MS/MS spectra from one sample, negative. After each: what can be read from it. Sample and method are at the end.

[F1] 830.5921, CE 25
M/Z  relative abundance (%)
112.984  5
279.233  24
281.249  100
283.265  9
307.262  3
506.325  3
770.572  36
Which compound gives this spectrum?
PC 18:1_18:1, C44H84NO8P, [M+HCOO]-; phosphatidylcholine by its class-specific fragments. Eluted at 10.2 min.
Fragment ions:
- m/z 279.233 C18H31O2-
- m/z 281.249 C18H33O2-
- m/z 283.265 C18H35O2-
- m/z 770.572 C43H81NO8P- loss of C2H4O2

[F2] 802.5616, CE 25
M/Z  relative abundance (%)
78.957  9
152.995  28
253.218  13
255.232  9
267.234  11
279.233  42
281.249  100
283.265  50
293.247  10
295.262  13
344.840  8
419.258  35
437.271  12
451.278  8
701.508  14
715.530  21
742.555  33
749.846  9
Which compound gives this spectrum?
The ion is C43H81NO10P-. Class: Glycerophospholipids. Estimated probability 0.98. Eluted at 10.0 min.
Fragment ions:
- m/z 152.995 C3H6O5P-
- m/z 253.218 C16H29O2-
- m/z 279.233 C18H31O2-
- m/z 281.249 C18H33O2-
- m/z 283.265 C18H35O2-
- m/z 419.258 C21H40O6P-
- m/z 437.271 C28H37O4-
- m/z 715.530 C40H76O8P- loss of C3H5NO2

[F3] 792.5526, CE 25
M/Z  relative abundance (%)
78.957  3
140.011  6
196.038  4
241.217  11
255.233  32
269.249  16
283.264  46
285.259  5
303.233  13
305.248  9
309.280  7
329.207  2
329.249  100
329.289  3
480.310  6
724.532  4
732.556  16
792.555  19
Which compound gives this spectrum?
phosphatidylethanolamine; PE 18:0_22:5; C45H80NO8P; [M-H]-. Eluted at 9.9 min.
Fragment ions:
- m/z 241.217 C15H29O2-
- m/z 255.233 C16H31O2-
- m/z 269.249 C17H33O2-
- m/z 283.264 C18H35O2-
- m/z 285.259 C21H33-
- m/z 303.233 C20H31O2-
- m/z 305.248 C20H33O2-
- m/z 309.280 C20H37O2-
- m/z 329.249 C22H33O2-
- m/z 480.310 C23H47NO7P-
- m/z 792.555 C45H79NO8P- precursor

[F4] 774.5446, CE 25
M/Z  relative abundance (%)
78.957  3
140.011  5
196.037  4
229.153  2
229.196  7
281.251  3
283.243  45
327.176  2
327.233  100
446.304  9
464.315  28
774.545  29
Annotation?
The ion is C45H77NO7P-. Class: Glycerophospholipids. Estimated probability 1.00. Eluted at 10.0 min.
Fragment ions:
- m/z 140.011 C2H7NO4P-
- m/z 196.037 C5H11NO5P-
- m/z 229.196 C17H25-
- m/z 283.243 C21H31-
- m/z 327.233 C22H31O2-
- m/z 446.304 C23H45NO5P-
- m/z 464.315 C23H47NO6P-
- m/z 774.545 C45H77NO7P- precursor

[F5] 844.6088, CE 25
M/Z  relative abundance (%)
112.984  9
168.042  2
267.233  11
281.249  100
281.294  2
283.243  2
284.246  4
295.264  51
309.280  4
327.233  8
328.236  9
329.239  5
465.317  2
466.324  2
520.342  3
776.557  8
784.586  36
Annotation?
phosphatidylcholine; PC 18:1_19:1; C45H86NO8P; [M+HCOO]-. Eluted at 10.1 min.
Fragment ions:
- m/z 267.233 C17H31O2-
- m/z 281.249 C18H33O2-
- m/z 295.264 C19H35O2-
- m/z 309.280 C20H37O2-
- m/z 327.233 C22H31O2-
- m/z 784.586 C44H83NO8P- loss of C2H4O2

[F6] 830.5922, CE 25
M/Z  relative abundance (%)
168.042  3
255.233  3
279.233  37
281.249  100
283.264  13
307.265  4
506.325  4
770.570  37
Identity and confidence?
[M+HCOO]- of PC 18:1_18:1, C44H84NO8P (rule-based lipid annotation). Eluted at 9.9 min.
Fragment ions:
- m/z 279.233 C18H31O2-
- m/z 281.249 C18H33O2-
- m/z 283.264 C18H35O2-
- m/z 770.570 C43H81NO8P- loss of C2H4O2

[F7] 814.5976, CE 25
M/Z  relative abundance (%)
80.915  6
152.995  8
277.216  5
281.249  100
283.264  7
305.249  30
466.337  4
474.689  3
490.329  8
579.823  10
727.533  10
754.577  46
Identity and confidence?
Likely formula C44H84NO7P ([M+HCOO]-, ion C45H85NO9P-). Class: Glycerophospholipids. Estimated probability 0.94. Eluted at 10.1 min.
Fragment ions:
- m/z 152.995 C3H6O5P-
- m/z 277.216 C18H29O2-
- m/z 281.249 C18H33O2-
- m/z 283.264 C18H35O2-
- m/z 305.249 C20H33O2-
- m/z 490.329 C25H49NO6P-
- m/z 727.533 C44H74NO5P-•
- m/z 754.577 C43H81NO7P- loss of C2H4O2

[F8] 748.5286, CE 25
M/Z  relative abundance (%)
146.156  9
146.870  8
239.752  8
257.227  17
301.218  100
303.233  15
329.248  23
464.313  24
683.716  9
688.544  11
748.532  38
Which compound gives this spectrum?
Likely formula C43H76NO7P ([M-H]-, ion C43H75NO7P-). Class: Glycerophospholipids. Estimated probability 0.95. Eluted at 9.9 min.
Fragment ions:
- m/z 257.227 C19H29-
- m/z 301.218 C20H29O2-
- m/z 303.233 C20H31O2-
- m/z 329.248 C22H33O2-
- m/z 748.532 C43H75NO7P- precursor

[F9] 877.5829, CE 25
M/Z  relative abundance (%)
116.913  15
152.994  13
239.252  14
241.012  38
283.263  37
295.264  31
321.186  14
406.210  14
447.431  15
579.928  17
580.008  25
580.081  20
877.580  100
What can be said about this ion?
Head-group and chain ions give phosphatidylinositol: PI 18:0_19:1, C46H87O13P, [M-H]-. Eluted at 9.8 min.
Fragment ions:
- m/z 241.012 C6H10O8P-
- m/z 283.263 C18H35O2-
- m/z 295.264 C19H35O2-
- m/z 321.186 C22H25O2-
- m/z 877.580 C46H86O13P- precursor

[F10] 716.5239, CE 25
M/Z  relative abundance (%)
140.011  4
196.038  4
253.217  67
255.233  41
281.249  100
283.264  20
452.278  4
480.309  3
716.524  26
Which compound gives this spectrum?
Lipid: PE 34:1 (C39H76NO8P, [M-H]-). Eluted at 9.9 min.
Fragment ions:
- m/z 253.217 C16H29O2-
- m/z 255.233 C16H31O2-
- m/z 281.249 C18H33O2-
- m/z 283.264 C18H35O2-
- m/z 716.524 C39H75NO8P- precursor

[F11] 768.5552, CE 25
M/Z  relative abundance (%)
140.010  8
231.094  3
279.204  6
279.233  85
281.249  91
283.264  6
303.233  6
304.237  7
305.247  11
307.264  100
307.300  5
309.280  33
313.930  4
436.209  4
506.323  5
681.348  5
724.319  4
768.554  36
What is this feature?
Likely formula C43H80NO8P ([M-H]-, ion C43H79NO8P-). Class: Glycerophospholipids. Estimated probability 0.96. Eluted at 10.1 min.
Fragment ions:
- m/z 279.233 C18H31O2-
- m/z 281.249 C18H33O2-
- m/z 283.264 C18H35O2-
- m/z 303.233 C20H31O2-
- m/z 307.264 C20H35O2-
- m/z 307.300 C21H39O-
- m/z 309.280 C20H37O2-
- m/z 768.554 C43H79NO8P- precursor

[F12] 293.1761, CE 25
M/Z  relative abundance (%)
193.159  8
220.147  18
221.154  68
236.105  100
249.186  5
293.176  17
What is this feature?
The ion is C17H25O4-. Estimated probability 1.00. Eluted at 9.9 min.
Fragment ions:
- m/z 193.159 C13H21O-
- m/z 220.147 C14H20O2-•
- m/z 221.154 C14H21O2- loss of C3H4O2
- m/z 236.105 C13H16O4-•
- m/z 249.186 C16H25O2- loss of CO2
- m/z 293.176 C17H25O4- precursor

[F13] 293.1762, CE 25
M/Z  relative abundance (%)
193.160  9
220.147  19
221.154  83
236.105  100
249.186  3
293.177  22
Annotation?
The ion is C17H25O4-. Estimated probability 1.00. Eluted at 10.1 min.
Fragment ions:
- m/z 193.160 C13H21O-
- m/z 220.147 C14H20O2-•
- m/z 221.154 C14H21O2- loss of C3H4O2
- m/z 236.105 C13H16O4-•
- m/z 293.177 C17H25O4- precursor

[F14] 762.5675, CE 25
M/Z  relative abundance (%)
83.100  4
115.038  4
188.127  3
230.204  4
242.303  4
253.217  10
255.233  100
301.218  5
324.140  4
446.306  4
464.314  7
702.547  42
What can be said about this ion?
The ion is C41H81NO9P-. Class: Glycerophospholipids. Estimated probability 0.96. Eluted at 10.2 min.
Fragment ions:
- m/z 253.217 C16H29O2-
- m/z 255.233 C16H31O2-
- m/z 301.218 C20H29O2-
- m/z 464.314 C23H47NO6P-

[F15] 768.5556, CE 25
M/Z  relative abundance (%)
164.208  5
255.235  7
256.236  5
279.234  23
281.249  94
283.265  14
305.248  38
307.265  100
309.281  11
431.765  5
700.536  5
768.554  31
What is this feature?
Likely formula C43H80NO8P ([M-H]-, ion C43H79NO8P-). Class: Glycerophospholipids. Estimated probability 0.96. Eluted at 10.2 min.
Fragment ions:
- m/z 279.234 C18H31O2-
- m/z 281.249 C18H33O2-
- m/z 283.265 C18H35O2-
- m/z 305.248 C20H33O2-
- m/z 307.265 C20H35O2-
- m/z 768.554 C43H79NO8P- precursor

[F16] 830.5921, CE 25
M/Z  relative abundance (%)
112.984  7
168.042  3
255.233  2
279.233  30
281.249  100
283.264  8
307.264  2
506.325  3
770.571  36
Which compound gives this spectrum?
[M+HCOO]- of PC 18:1_18:1, C44H84NO8P (rule-based lipid annotation). Chain lengths come from the fragments; sn-positions and double-bond positions are open. Eluted at 10.0 min.
Fragment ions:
- m/z 279.233 C18H31O2-
- m/z 281.249 C18H33O2-
- m/z 283.264 C18H35O2-
- m/z 770.571 C43H81NO8P- loss of C2H4O2

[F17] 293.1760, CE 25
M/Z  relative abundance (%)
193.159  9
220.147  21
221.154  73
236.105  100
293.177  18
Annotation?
The ion is C17H25O4-. Estimated probability 1.00. Eluted at 10.0 min.
Fragment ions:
- m/z 193.159 C13H21O-
- m/z 220.147 C14H20O2-•
- m/z 221.154 C14H21O2- loss of C3H4O2
- m/z 236.105 C13H16O4-•
- m/z 293.177 C17H25O4- precursor

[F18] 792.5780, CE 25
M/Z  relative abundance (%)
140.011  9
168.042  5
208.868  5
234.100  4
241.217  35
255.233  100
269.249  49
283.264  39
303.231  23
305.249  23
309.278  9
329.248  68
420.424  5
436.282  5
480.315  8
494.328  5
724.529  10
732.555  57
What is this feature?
phosphatidylcholine; PC 33:0; C41H82NO8P; [M+HCOO]-. Eluted at 10.0 min.
Fragment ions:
- m/z 140.011 C2H7NO4P-
- m/z 241.217 C15H29O2-
- m/z 255.233 C16H31O2-
- m/z 269.249 C17H33O2-
- m/z 283.264 C18H35O2-
- m/z 305.249 C20H33O2-
- m/z 329.248 C22H33O2-
- m/z 436.282 C21H43NO6P-
- m/z 724.529 C41H75NO7P- loss of CH8O3
- m/z 732.555 C40H79NO8P- loss of C2H4O2

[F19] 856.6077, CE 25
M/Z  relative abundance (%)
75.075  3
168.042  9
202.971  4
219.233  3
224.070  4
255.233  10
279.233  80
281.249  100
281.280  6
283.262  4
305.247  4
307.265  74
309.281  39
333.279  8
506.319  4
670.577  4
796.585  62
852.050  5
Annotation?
[M+HCOO]- of PC 38:3, C46H86NO8P (rule-based lipid annotation). Only the total of carbons and double bonds is known. Eluted at 9.9 min.
Fragment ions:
- m/z 168.042 C4H11NO4P-
- m/z 255.233 C16H31O2-
- m/z 279.233 C18H31O2-
- m/z 281.249 C18H33O2-
- m/z 307.265 C20H35O2-
- m/z 333.279 C22H37O2-
- m/z 796.585 C45H83NO8P- loss of C2H4O2

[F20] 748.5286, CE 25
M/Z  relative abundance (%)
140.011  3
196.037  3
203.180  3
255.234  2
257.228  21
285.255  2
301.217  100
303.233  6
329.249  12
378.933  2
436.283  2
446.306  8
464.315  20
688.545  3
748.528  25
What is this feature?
The ion is C43H75NO7P-. Class: Glycerophospholipids. Estimated probability 1.00. Eluted at 9.8 min.
Fragment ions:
- m/z 257.228 C19H29-
- m/z 301.217 C20H29O2-
- m/z 303.233 C20H31O2-
- m/z 329.249 C22H33O2-
- m/z 464.315 C23H47NO6P-
- m/z 748.528 C43H75NO7P- precursor

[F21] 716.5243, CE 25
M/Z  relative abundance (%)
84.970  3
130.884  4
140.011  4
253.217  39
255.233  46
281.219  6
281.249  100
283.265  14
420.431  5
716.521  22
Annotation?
phosphatidylethanolamine; PE 16:0_18:1; C39H76NO8P; [M-H]-. Eluted at 10.1 min.
Fragment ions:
- m/z 253.217 C16H29O2-
- m/z 255.233 C16H31O2-
- m/z 281.249 C18H33O2-
- m/z 283.265 C18H35O2-
- m/z 716.521 C39H75NO8P- precursor

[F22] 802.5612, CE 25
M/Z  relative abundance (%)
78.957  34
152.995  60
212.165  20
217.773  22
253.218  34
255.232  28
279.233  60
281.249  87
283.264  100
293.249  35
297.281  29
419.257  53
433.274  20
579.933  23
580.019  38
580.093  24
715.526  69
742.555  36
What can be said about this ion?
Level 3: PS 18:1_19:0 | C43H82NO10P | [M-H]-. Eluted at 10.1 min.
Fragment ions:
- m/z 152.995 C3H6O5P-
- m/z 212.165 C12H22NO2-
- m/z 255.232 C16H31O2-
- m/z 279.233 C18H31O2-
- m/z 281.249 C18H33O2-
- m/z 283.264 C18H35O2-
- m/z 293.249 C19H33O2-
- m/z 419.257 C21H40O6P-
- m/z 433.274 C29H37O3-

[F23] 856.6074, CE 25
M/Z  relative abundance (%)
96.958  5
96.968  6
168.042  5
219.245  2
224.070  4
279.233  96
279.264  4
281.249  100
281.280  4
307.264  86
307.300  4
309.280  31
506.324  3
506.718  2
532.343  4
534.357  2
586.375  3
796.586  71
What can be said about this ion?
PC 38:3, C46H86NO8P, [M+HCOO]-; phosphatidylcholine by its class-specific fragments. Only the total of carbons and double bonds is known. Eluted at 9.8 min.
Fragment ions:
- m/z 224.070 C7H15NO5P-
- m/z 279.233 C18H31O2-
- m/z 281.249 C18H33O2-
- m/z 307.264 C20H35O2-
- m/z 309.280 C20H37O2-
- m/z 796.586 C45H83NO8P- loss of C2H4O2

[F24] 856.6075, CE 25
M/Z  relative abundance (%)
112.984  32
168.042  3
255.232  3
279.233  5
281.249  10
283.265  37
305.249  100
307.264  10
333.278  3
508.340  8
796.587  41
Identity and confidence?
phosphatidylcholine; PC 18:0_20:3; C46H86NO8P; [M+HCOO]-. Eluted at 10.1 min.
Fragment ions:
- m/z 279.233 C18H31O2-
- m/z 281.249 C18H33O2-
- m/z 283.265 C18H35O2-
- m/z 305.249 C20H33O2-
- m/z 307.264 C20H35O2-
- m/z 508.340 C25H51NO7P-
- m/z 796.587 C45H83NO8P- loss of C2H4O2

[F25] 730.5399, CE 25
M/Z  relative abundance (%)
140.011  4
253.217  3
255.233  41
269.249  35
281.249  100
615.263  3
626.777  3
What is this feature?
PE 17:0_18:1, C40H78NO8P, [M-H]-; phosphatidylethanolamine by its class-specific fragments. Chain lengths come from the fragments; sn-positions and double-bond positions are open. Eluted at 10.1 min.
Fragment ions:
- m/z 255.233 C16H31O2-
- m/z 269.249 C17H33O2-
- m/z 281.249 C18H33O2-

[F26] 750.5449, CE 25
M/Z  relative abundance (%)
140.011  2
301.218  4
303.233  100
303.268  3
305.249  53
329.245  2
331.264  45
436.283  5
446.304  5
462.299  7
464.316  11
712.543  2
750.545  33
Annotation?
Likely formula C43H78NO7P ([M-H]-, ion C43H77NO7P-). Class: Glycerophospholipids. Estimated probability 0.97. Eluted at 10.2 min.
Fragment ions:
- m/z 303.233 C20H31O2-
- m/z 305.249 C20H33O2-
- m/z 331.264 C22H35O2-
- m/z 436.283 C21H43NO6P-
- m/z 446.304 C23H45NO5P-
- m/z 462.299 C23H45NO6P-
- m/z 750.545 C43H77NO7P- precursor

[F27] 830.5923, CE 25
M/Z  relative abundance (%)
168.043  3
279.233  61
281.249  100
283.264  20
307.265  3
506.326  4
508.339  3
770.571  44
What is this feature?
phosphatidylcholine; PC 18:1_18:1; C44H84NO8P; [M+HCOO]-. Eluted at 9.8 min.
Fragment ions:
- m/z 279.233 C18H31O2-
- m/z 281.249 C18H33O2-
- m/z 283.264 C18H35O2-
- m/z 506.326 C25H49NO7P-
- m/z 770.571 C43H81NO8P- loss of C2H4O2

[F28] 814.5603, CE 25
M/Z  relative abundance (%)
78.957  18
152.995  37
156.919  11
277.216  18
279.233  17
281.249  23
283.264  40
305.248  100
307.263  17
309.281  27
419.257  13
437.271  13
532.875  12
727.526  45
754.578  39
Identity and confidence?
Level 3: PS 38:2 | C44H82NO10P | [M-H]-. Eluted at 9.9 min.
Fragment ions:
- m/z 152.995 C3H6O5P-
- m/z 279.233 C18H31O2-
- m/z 281.249 C18H33O2-
- m/z 283.264 C18H35O2-
- m/z 305.248 C20H33O2-
- m/z 307.263 C20H35O2-
- m/z 419.257 C21H40O6P-
- m/z 437.271 C31H35NO-•
- m/z 727.526 C41H76O8P- loss of C3H5NO2

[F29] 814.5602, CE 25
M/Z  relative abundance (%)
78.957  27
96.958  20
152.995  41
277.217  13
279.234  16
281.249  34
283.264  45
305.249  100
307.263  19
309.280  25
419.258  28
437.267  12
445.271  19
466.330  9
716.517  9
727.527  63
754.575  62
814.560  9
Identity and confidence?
Level 3: PS 38:2 | C44H82NO10P | [M-H]-. Eluted at 9.8 min.
Fragment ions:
- m/z 152.995 C3H6O5P-
- m/z 277.217 C18H29O2-
- m/z 281.249 C18H33O2-
- m/z 283.264 C18H35O2-
- m/z 305.249 C20H33O2-
- m/z 307.263 C20H35O2-
- m/z 309.280 C20H37O2-
- m/z 419.258 C21H40O6P-
- m/z 437.267 C21H42O7P-
- m/z 445.271 C23H42O6P-
- m/z 466.330 C23H49NO6P-
- m/z 727.527 C41H76O8P- loss of C3H5NO2
- m/z 814.560 C44H81NO10P- precursor

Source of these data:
Organism: Homo sapiens
Acquired on: Thermo Q Exactive Orbitrap
Extract: methanol-chloroform lipid extraction
Method: negative ion mode
Material: renal cancer cells
Medium: DMEM with 10% fetal bovine serum
Genotype: STBD1 knockdown (shSTBD1)
Strain: RCC4
Data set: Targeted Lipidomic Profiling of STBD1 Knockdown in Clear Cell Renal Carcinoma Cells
